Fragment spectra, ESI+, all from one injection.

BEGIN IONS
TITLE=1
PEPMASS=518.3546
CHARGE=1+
89.0599 100 C4H9O2+
133.0860 64 C6H13O3+
59.0497 20 C3H7O+
177.1122 19 C8H17O4+
103.0755 17 C5H11O2+
147.1017 12 C7H15O3+
299.0622 11
87.0441 9 C4H7O2+
90.0634 5
101.0596 5 C5H9O2+
191.1276 4 C9H19O4+
91.0572 4
447.3482 4
167.0552 4
END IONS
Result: C23H52NO11+; most likely C23H48O11 as [M+NH4]+. No structure assigned. Elutes at 2.8 min.

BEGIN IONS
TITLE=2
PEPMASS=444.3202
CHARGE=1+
89.0598 100 C4H9O2+
59.0497 54 C3H7O+
103.0754 40 C5H11O2+
133.0861 37 C6H13O3+
147.1016 34 C7H15O3+
177.1121 11 C8H17O4+
87.0442 10 C4H7O2+
101.0598 9 C5H9O2+
117.0548 8 C5H9O3+
191.1276 7 C9H19O4+
205.1440 5 C10H21O4+
73.0287 4 C3H5O2+
427.2923 4
91.0573 4
END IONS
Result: C20H46NO9+; most likely C20H42O9 as [M+NH4]+. No structure assigned. Class: Organooxygen compounds. Elutes at 2.8 min.

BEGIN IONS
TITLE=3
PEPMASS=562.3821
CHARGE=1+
89.0599 100 C4H9O2+
133.0858 55 C6H13O3+
177.1127 14 C8H17O4+
59.0497 14 C3H7O+
87.0443 8 C4H7O2+
147.1010 8 C7H15O3+
103.0758 8 C5H11O2+
131.0707 6 C6H11O3+
101.0594 6 C5H9O2+
463.8082 5
189.0947 4
175.0964 4 C8H15O4+
316.1972 4
310.0638 4
END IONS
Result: C25H56NO12+; most likely C25H52O12 as [M+NH4]+. No structure assigned. Class: Organooxygen compounds. Elutes at 2.8 min.
Candidates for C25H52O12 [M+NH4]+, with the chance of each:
  CC(C)OCCOCCOCCOCCOCCOCCOCCOCCOCCOCCOCCO 0.06
  CCOCCOCCOCCOCCOCCOCCOCCOCCOCCOCCOCCOC 0.05
  CC(COCCOCCOCCOCCOCCO)OCC(C)OCC(C)OCCOCCOCCO (in silico) 0.04
  none of these 0.85

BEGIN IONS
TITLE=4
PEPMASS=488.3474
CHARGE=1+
89.0598 100 C4H9O2+
59.0497 50 C3H7O+
133.0861 44 C6H13O3+
103.0754 38 C5H11O2+
147.1016 25 C7H15O3+
87.0442 14 C4H7O2+
117.0547 12 C5H9O3+
191.1282 11 C9H19O4+
101.0598 6 C5H9O2+
177.1125 5 C8H17O4+
90.0632 4
447.3489 3
131.0699 3
401.4523 3
END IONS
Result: C22H50NO10+; most likely C22H46O10 as [M+NH4]+. No structure assigned. Class: Organooxygen compounds. Elutes at 2.9 min.
Candidates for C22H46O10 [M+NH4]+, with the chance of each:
  CCCOCCOCCOCCOCCOCCOCCOCCOCCOCCOC 0.28
  COCCOCCOCCOCCOCCOCCOCCOCCOCCOC(C)C 0.11
  none of these 0.61

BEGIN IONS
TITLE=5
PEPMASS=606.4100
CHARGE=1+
89.0598 100 C4H9O2+
133.0860 57 C6H13O3+
87.0442 22 C4H7O2+
177.1126 11 C8H17O4+
59.0497 9 C3H7O+
235.2376 7
600.9643 6
529.3716 6
397.1874 6
510.6068 6
544.3898 6
103.0753 6 C5H11O2+
88.0146 5
END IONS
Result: C27H60NO13+; most likely C27H56O13 as [M+NH4]+. No structure assigned. Class: Organooxygen compounds. Elutes at 2.9 min.

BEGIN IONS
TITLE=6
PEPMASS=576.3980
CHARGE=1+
89.0598 100 C4H9O2+
133.0861 49 C6H13O3+
59.0497 41 C3H7O+
147.1015 21 C7H15O3+
87.0442 21 C4H7O2+
103.0750 14 C5H11O2+
117.0545 7 C5H9O3+
101.0596 6 C5H9O2+
191.1286 6 C9H19O4+
177.1118 5 C8H17O4+
519.4364 5
299.1871 4 C16H27O5+
73.0286 4 C3H5O2+
482.3008 4
END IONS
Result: C26H58NO12+; most likely C26H54O12 as [M+NH4]+. No structure assigned. Class: Organooxygen compounds. Elutes at 3.0 min.
Candidates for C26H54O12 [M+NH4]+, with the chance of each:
  COCCOCCOCCOCCOCCOCCOCCOCCOCCOCCOCCOC(C)C 0.21
  CCCOCCOCCOCCOCCOCCOCCOCCOCCOCCOCCOCCOC 0.09
  CCCOCCOCCOCCOCC(COCCOCCOCCOC)OCCOCCOCCOC 0.04
  none of these 0.66

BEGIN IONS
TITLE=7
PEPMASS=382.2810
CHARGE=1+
59.0496 100 C3H7O+
115.0755 77 C6H11O2+
117.0912 34 C6H13O2+
57.0340 13 C3H5O+
97.0649 12 C6H9O+
175.1328 11 C9H19O3+
69.0703 3
367.2711 3
116.0792 3
99.0806 3
288.0508 2
185.0016 2
82.9295 2
END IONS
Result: C18H40NO7+; most likely C18H36O7 as [M+NH4]+. No structure assigned. Class: Organooxygen compounds. Elutes at 3.3 min.

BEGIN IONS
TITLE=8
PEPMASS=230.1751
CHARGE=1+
212.1645 100 C12H22NO2+ loss of H2O
166.1593 25 C11H20N+ loss of CH2O2 + H2O
149.1326 20 C11H17+ loss of CH7NO3
213.1677 20
83.0856 11 C6H11+
93.0700 8 C7H9+
184.1693 8 C11H22NO+ loss of CH2O2
69.0702 8 C5H9+
195.1381 8 C12H19O2+ loss of H2O + NH3
81.0701 8 C6H9+
167.1430 7 C11H19O+ loss of CH5NO2
121.1010 6 C9H13+
97.0650 6 C6H9O+
107.0855 6 C8H11+
END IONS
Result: C12H24NO3+; most likely C12H23NO3 as [M+H]+. No structure assigned. Class: Fatty Acyls. Elutes at 3.3 min.
Candidates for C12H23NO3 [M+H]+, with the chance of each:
  12-amino-12-oxododecanoic acid, NC(=O)CCCCCCCCCCC(=O)O (in silico) 0.21
  none of these 0.79

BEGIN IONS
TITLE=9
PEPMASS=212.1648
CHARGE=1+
88.0759 100 C4H10NO+
212.1644 91 precursor
166.1592 67 C11H20N+ loss of CH2O2
149.1327 63 C11H17+ loss of CH5NO2
83.0856 47 C6H11+
69.0703 34 C5H9+
88.9526 29
93.0700 29 C7H9+
107.0857 27 C8H11+
83.0218 27
81.0700 26 C6H9+
167.1431 25 C11H19O+ loss of CH3NO
149.9407 23
97.0650 21 C6H9O+
END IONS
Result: Composition C12H22NO2+; not identified further. Elutes at 3.4 min.

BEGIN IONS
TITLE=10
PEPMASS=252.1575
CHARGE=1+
252.1577 100 precursor
59.0497 19 C3H7O+
197.1163 18
57.0704 11 C4H9+
73.0285 9 C3H5O2+
95.0859 8 C7H11+
123.0804 7 C8H11O+
82.0263 6 C2H5NNaO+
84.9596 6
81.0699 5 C6H9+
104.1070 5 C5H14NO+
101.1230 5
57.9067 4
82.0949 4
END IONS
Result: C12H23NNaO3+; most likely C12H23NO3 as [M+Na]+. No structure assigned. Class: Fatty Acyls. This ion alone may not settle the call. Elutes at 3.4 min.

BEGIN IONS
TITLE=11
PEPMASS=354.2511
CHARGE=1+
87.0442 100 C4H7O2+
59.0496 35 C3H7O+
117.0911 12 C6H13O2+
230.1405 11
88.0475 4
314.8765 3
91.0574 2
301.8009 2
231.1437 2
148.0874 2
309.2252 2
175.1328 2
351.7102 2
124.0867 2
END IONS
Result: C16H36NO7+; most likely C16H32O7 as [M+NH4]+. No structure assigned. Elutes at 3.4 min.
Candidates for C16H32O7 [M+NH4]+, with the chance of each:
  CC(O)COC(C)COC(C)COC(C)COC(C)COC=O (in silico) 0.11
  CC(COC(C)COC(C)COC(C)COC(C)CO)OC=O (in silico) 0.05
  none of these 0.84

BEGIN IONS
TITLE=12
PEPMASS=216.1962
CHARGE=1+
163.1484 100 C12H19+ loss of 2 H2O + NH3
194.9435 79
83.0856 69 C6H11+
181.1591 58 C12H21O+ loss of H2O + NH3
97.1013 48 C7H13+
81.0702 39 C6H9+
107.0855 39 C8H11+
121.1010 34 C9H13+ loss of C3H13NO2
95.0855 33 C7H11+
69.0703 33 C5H9+
198.1853 29 C12H24NO+ loss of H2O
176.9721 28
164.1516 26
155.0705 25
END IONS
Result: Composition C12H26NO2+; not identified further. Elutes at 3.4 min.

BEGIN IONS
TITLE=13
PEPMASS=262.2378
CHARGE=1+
262.2376 100 precursor
214.2168 34 C13H28NO+ loss of CH4O2
90.9767 16
74.0603 7 C3H8NO+
215.2200 7
88.0761 3 C4H10NO+
122.0814 3 C4H12NO3+
56.0500 3 C3H6N+
57.0704 3 C4H9+
240.9096 2
114.9261 1
167.0582 1
222.0007 1
89.1052 1
END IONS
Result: Composition C14H32NO3+; not identified further. Elutes at 3.7 min.
Candidates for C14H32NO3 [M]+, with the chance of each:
  CCCCCCCCCC[N+](O)(CCO)CCO (in silico) 0.15
  none of these 0.85

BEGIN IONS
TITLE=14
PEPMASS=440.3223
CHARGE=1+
59.0497 100 C3H7O+
115.0755 42 C6H11O2+
117.0911 37 C6H13O2+
175.1331 14 C9H19O3+
57.0340 10 C3H5O+
97.0648 8 C6H9O+
116.0788 4
99.0807 4 C6H11O+
101.0963 2
233.1747 2
231.1588 2
60.0529 2
417.0092 2
339.1040 1
END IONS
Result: C21H46NO8+; most likely C21H42O8 as [M+NH4]+. No structure assigned. Class: Organooxygen compounds. Elutes at 3.7 min.
Candidates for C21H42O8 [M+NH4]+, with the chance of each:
  CC(O)COC(C)COC(C)COC(C)COC(C)COC(C)COCC1CO1 (in silico) 0.10
  CC(=O)COC(C)COC(C)COC(C)COC(C)COC(C)COC(C)CO (in silico) 0.03
  none of these 0.87

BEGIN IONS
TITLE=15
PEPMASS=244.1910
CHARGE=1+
226.1805 100 C13H24NO2+ loss of H2O
180.1748 27 C12H22N+ loss of CH2O2 + H2O
227.1839 17
163.1482 15 C12H19+ loss of CH7NO3
81.0701 10 C6H9+
226.2132 9
95.0856 8 C7H11+
83.0857 7 C6H11+
107.0856 6 C8H11+
97.1013 6 C7H13+
181.1588 5 C12H21O+ loss of CH5NO2
121.1012 5 C9H13+
198.1855 5 C12H24NO+ loss of CH2O2
208.1694 5 C13H22NO+ loss of 2 H2O
END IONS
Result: C13H26NO3+; most likely C13H25NO3 as [M+H]+. No structure assigned. Elutes at 3.7 min.
Candidates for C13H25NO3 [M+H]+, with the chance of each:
  13-amino-13-oxotridecanoic acid, NC(=O)CCCCCCCCCCCC(=O)O (in silico) 0.21
  none of these 0.79

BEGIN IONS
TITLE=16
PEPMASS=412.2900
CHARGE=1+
87.0442 100 C4H7O2+
59.0497 36 C3H7O+
117.0913 5 C6H13O2+
88.0476 4
111.9460 2
267.0284 2
152.1899 2
END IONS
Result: C19H42NO8+; most likely C19H38O8 as [M+NH4]+. No structure assigned. Elutes at 3.8 min.

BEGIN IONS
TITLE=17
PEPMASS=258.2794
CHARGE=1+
240.2686 100 C16H34N+ loss of H2O
258.2790 66 precursor
241.2719 22
172.9543 19
69.0703 19 C5H9+
97.1013 13 C7H13+
83.0858 11 C6H11+
57.0704 10 C4H9+
240.2921 5
195.9584 5
111.1168 4 C8H15+
213.9688 4
234.9554 3
188.9750 3
END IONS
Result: C16H36NO+; most likely C16H35NO as [M+H]+. No structure assigned. Elutes at 4.0 min.
Candidates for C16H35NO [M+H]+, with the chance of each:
  1-aminohexadecan-2-ol, CCCCCCCCCCCCCCC(O)CN 0.22
  CCCCCCCCCCCCC(O)CCCN (in silico) 0.03
  none of these 0.75

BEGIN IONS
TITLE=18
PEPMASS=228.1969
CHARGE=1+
95.0856 100 C7H11+
100.1121 75 C6H14N+
175.1482 65 C13H19+ loss of 2 H2O + NH3
109.1013 52 C8H13+
83.0857 50 C6H11+
81.0701 50 C6H9+
97.1012 27 C7H13+
193.1591 27 C13H21O+ loss of H2O + NH3
67.0547 23 C5H7+
69.0702 22 C5H9+
133.1012 22 C10H13+ loss of C3H13NO2
55.0548 20 C4H7+
119.0854 20 C9H11+
163.9400 19
END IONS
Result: Composition C13H26NO2+; not identified further. Elutes at 4.1 min.

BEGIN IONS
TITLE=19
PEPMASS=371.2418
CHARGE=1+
371.2410 100 precursor
124.0869 50
91.0575 9
125.0902 5
329.1917 3 C15H30NaO6+ loss of C3H6
285.0062 3
241.0551 3
89.8725 2
331.8471 2
END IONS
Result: C18H36NaO6+; most likely C18H36O6 as [M+Na]+. No structure assigned. This ion alone may not settle the call. Elutes at 4.1 min.

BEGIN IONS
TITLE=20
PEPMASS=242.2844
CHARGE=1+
242.2844 100 precursor
57.0705 35 C4H9+
71.0859 33 C5H11+
85.1015 16 C6H13+
226.0815 5
84.9599 5
162.0078 5
95.0854 5
159.9694 4
83.0855 4 C6H11+
178.9976 4
177.9790 3
131.9743 3
226.2159 3
END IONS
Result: Composition C16H36N+; not identified further. Class: Organonitrogen compounds. Elutes at 4.3 min.

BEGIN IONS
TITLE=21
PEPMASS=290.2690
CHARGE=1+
290.2686 100 precursor
242.2479 32 C15H32NO+ loss of CH4O2
122.0812 8 C4H12NO3+
74.0604 8 C3H8NO+
243.2513 7
88.0758 6 C4H10NO+
56.0500 5 C3H6N+
58.0656 4 C3H8N+
118.0863 4 C5H12NO2+
57.0704 4 C4H9+
272.2571 2 C16H34NO2+ loss of H2O
71.0858 2 C5H11+
86.0602 1 C4H8NO+
249.1581 1
END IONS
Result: C16H36NO3+; most likely C16H35NO3 as [M+H]+. No structure assigned. Class: Organonitrogen compounds. Elutes at 4.3 min.
Candidates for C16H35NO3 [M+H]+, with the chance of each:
  N,N-bis(2-hydroxyethyl)dodecan-1-amine oxide, CCCCCCCCCCCC[N+]([O-])(CCO)CCO 0.49
  none of these 0.51

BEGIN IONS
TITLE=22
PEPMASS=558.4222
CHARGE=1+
59.0497 100 C3H7O+
117.0912 36 C6H13O2+
175.1329 13 C9H19O3+
57.0341 8 C3H5O+
115.0756 6 C6H11O2+
233.1754 3
64.9780 2
118.0947 2
99.0802 2
474.3456 2
507.8893 2
60.0529 2
229.7560 2
118.9627 2
END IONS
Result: PPG (9), CC(O)COC(C)COC(C)COC(C)COC(C)COC(C)COC(C)COC(C)COC(C)CO; C27H56O10, [M+NH4]+. No standard was run. Class: Organooxygen compounds. Elutes at 4.4 min.
Candidates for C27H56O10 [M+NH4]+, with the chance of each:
  PPG (9), CC(O)COC(C)COC(C)COC(C)COC(C)COC(C)COC(C)COC(C)COC(C)CO 0.97
  none of these 0.03

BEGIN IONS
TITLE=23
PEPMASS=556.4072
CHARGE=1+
59.0497 100 C3H7O+
117.0911 35 C6H13O2+
115.0754 24 C6H11O2+
57.0341 13 C3H5O+
175.1335 13 C9H19O3+
233.1746 3
97.0650 3
101.0961 3
118.0941 2
197.2333 2
467.4657 2
60.0533 1
447.3486 1
66.8821 1
END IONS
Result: C27H58NO10+; most likely C27H54O10 as [M+NH4]+. No structure assigned. Elutes at 4.4 min.
Candidates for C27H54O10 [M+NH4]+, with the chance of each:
  CC(O)COC(C)COC(C)COC(C)COC(C)COC(C)COC(C)COC(C)COCC1CO1 (in silico) 0.11
  CC(CO)OCC(C)OCC(C)OCC(C)OCC(C)OCC(C)OCC(C)OCC(C)OCC1CO1 (in silico) 0.03
  none of these 0.86

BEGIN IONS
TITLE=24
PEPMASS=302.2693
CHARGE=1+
302.2695 100 precursor
256.2634 20 C16H34NO+ loss of CH2O2
230.2481 12 C14H32NO+ loss of C3H4O2
122.0817 8 C4H12NO3+
73.0289 7 C3H5O2+
102.0912 5 C5H12NO+
88.0758 5 C4H10NO+
113.0597 5 C6H9O2+
90.9770 5
84.9597 5
161.0597 4
257.2661 4
71.0859 3 C5H11+
57.0705 3 C4H9+
END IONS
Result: Composition C17H36NO3+; not identified further. Elutes at 4.4 min.

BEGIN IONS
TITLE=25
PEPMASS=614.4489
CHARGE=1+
59.0496 100 C3H7O+
117.0911 37 C6H13O2+
115.0754 15 C6H11O2+
175.1332 14 C9H19O3+
57.0340 8 C3H5O+
233.1754 5 C12H25O4+
447.3467 3
97.0648 2
60.0530 2
101.0969 2
291.2144 2
547.2898 2
70.9609 1
64.9777 1
END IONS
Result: C30H64NO11+; most likely C30H60O11 as [M+NH4]+. No structure assigned. Elutes at 4.7 min.
Candidates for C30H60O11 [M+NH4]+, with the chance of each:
  CC(O)COC(C)COC(C)COC(C)COC(C)COC(C)COC(C)COC(C)COC(C)COCC1CO1 (in silico) 0.16
  CC(CO)OCC(C)OCC(C)OCC(C)OCC(C)OCC(C)OCC(C)OCC(C)OCC(C)OCC1CO1 (in silico) 0.06
  none of these 0.78

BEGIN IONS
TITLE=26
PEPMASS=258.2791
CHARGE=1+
240.2683 100 C16H34N+ loss of H2O
258.2789 65 precursor
172.9525 43
69.0702 35 C5H9+
97.1012 30 C7H13+
83.0857 26 C6H11+
190.9518 21
57.0704 14 C4H9+
111.1169 13 C8H15+
213.9700 13
241.2728 13
172.9401 9
71.0856 9 C5H11+
195.9699 8
END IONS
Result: C16H36NO+; most likely C16H35NO as [M+H]+. No structure assigned. Elutes at 4.7 min.
Candidates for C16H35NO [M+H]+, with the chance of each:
  1-aminohexadecan-2-ol, CCCCCCCCCCCCCCC(O)CN 0.23
  none of these 0.77

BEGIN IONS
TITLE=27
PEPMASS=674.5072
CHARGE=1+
59.0497 100 C3H7O+
117.0911 37 C6H13O2+
175.1328 19 C9H19O3+
57.0340 8 C3H5O+
233.1754 3
115.0756 3
562.2054 2
195.7708 2
136.1387 2
60.0530 2
64.9781 2
END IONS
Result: PPG (11), CC(O)COC(C)COC(C)COC(C)COC(C)COC(C)COC(C)COC(C)COC(C)COC(C)COC(C)CO; C33H68O12, [M+NH4]+. No standard was run. Class: Organooxygen compounds. Elutes at 4.8 min.
Candidates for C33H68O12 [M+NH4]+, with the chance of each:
  PPG (11), CC(O)COC(C)COC(C)COC(C)COC(C)COC(C)COC(C)COC(C)COC(C)COC(C)COC(C)CO 0.94
  none of these 0.06

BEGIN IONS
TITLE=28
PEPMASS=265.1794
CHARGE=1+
265.1792 100 precursor
57.0704 78 C4H9+
87.0443 21 C4H7O2+
220.9058 18
95.0857 7 C7H11+
191.1061 7 C12H15O2+ loss of C4H10O
209.1175 7 C12H17O3+ loss of C4H8
133.1019 6 C10H13+
224.0917 6
196.0612 6
99.0442 5 C5H7O2+
186.1250 5
109.1010 5 C8H13+
158.8934 4
END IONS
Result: C16H25O3+; most likely C16H24O3 as [M+H]+. No structure assigned. Elutes at 4.8 min.
Candidates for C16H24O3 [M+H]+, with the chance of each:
  2-(3,5-ditert-butyl-4-hydroxyphenyl)acetic acid, CC(C)(C)c1cc(CC(=O)O)cc(C(C)(C)C)c1O 0.17
  Methyl 3,5-di-tert-butyl-4-hydroxybenzoate, COC(=O)c1cc(C(C)(C)C)c(O)c(C(C)(C)C)c1 0.13
  none of these 0.70

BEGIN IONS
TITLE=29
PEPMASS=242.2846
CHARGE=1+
242.2844 100 precursor
57.0704 23 C4H9+
71.0859 22 C5H11+
85.1014 11 C6H13+
159.9691 2
226.1808 2
130.1593 2 C8H20N+
58.0738 1
86.1047 1
177.9798 1
83.0857 1
226.2166 1
95.0857 1
160.9650 1
END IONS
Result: Composition C16H36N+; not identified further. Class: Organonitrogen compounds. Elutes at 5.0 min.

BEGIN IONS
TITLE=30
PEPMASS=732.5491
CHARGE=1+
59.0497 100 C3H7O+
117.0911 42 C6H13O2+
175.1329 11 C9H19O3+
57.0340 10 C3H5O+
115.0756 4
233.1742 3
64.9778 3
374.1675 2
478.4876 2
447.3479 2
99.0805 2
480.9344 2
87.0439 2
416.4041 2
END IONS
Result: PPG (12), CC(O)COC(C)COC(C)COC(C)COC(C)COC(C)COC(C)COC(C)COC(C)COC(C)COC(C)COC(C)CO; C36H74O13, [M+NH4]+. No standard was run. Class: Organooxygen compounds. Elutes at 5.0 min.
Candidates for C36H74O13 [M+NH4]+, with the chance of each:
  PPG (12), CC(O)COC(C)COC(C)COC(C)COC(C)COC(C)COC(C)COC(C)COC(C)COC(C)COC(C)COC(C)CO 0.94
  none of these 0.06

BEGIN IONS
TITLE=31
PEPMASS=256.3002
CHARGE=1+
256.2998 100 precursor
60.0813 5 C3H10N+
57.0704 3 C4H9+
95.0857 2
232.9275 1
91.0545 1
71.0859 1 C5H11+
240.2686 1 C16H34N+ loss of CH4
69.0701 1 C5H9+
58.0656 1 C3H8N+
85.1014 1 C6H13+
81.0700 1
83.0858 1 C6H11+
84.9599 1
END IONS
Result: Composition C17H38N+; not identified further. Class: Organonitrogen compounds. Elutes at 5.0 min.
Candidates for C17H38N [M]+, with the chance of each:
  Trimethyltetradecylammonium, CCCCCCCCCCCCCC[N+](C)(C)C 0.30
  none of these 0.70

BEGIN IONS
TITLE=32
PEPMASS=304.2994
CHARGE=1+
304.2994 100 precursor
91.0543 49 C7H7+
212.2374 28 C14H30N+ loss of C7H8
58.0656 17 C3H8N+
90.9766 7
213.2410 6
92.0574 2
113.0597 2
199.1699 2
137.0645 1
195.0204 1
50.0340 1
END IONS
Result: [M]+ of C21H38N: Benzododecinium, CCCCCCCCCCCC[N+](C)(C)Cc1ccccc1, or an isomer much like it. Class: Benzene and substituted derivatives. Elutes at 5.0 min.
Candidates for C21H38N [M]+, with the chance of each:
  Benzododecinium, CCCCCCCCCCCC[N+](C)(C)Cc1ccccc1 0.95
  none of these 0.05

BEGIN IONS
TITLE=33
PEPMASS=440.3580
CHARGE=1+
89.0598 100 C4H9O2+
133.0860 68 C6H13O3+
87.0442 59 C4H7O2+
71.0859 46 C5H11+
85.1014 45 C6H13+
57.0704 33 C4H9+
423.3317 24 C22H47O7+ loss of NH3
283.1744 23 C12H27O7+
177.1121 22 C8H17O4+
59.0497 15 C3H7O+
83.0856 9 C6H11+
424.3390 8
229.2164 8 C14H29O2+
99.1170 6 C7H15+
END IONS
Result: C22H50NO7+; most likely C22H46O7 as [M+NH4]+. No structure assigned. Class: Organooxygen compounds. Elutes at 5.1 min.
Candidates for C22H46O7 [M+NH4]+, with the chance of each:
  CCCCCCCCCCOCCOCCOCCOCCOCCOCCO 0.44
  CC(C)CCCCCCCOCCOCCOCCOCCOCCOCCO 0.07
  none of these 0.49

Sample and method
Mass spectrometer: Q Exactive
Sample metadata: run type: blank; method: Q Exactive, Vanquish, DDA, positive mode
Study: cyclic peptide 94NPD2 - positive mode
MassIVE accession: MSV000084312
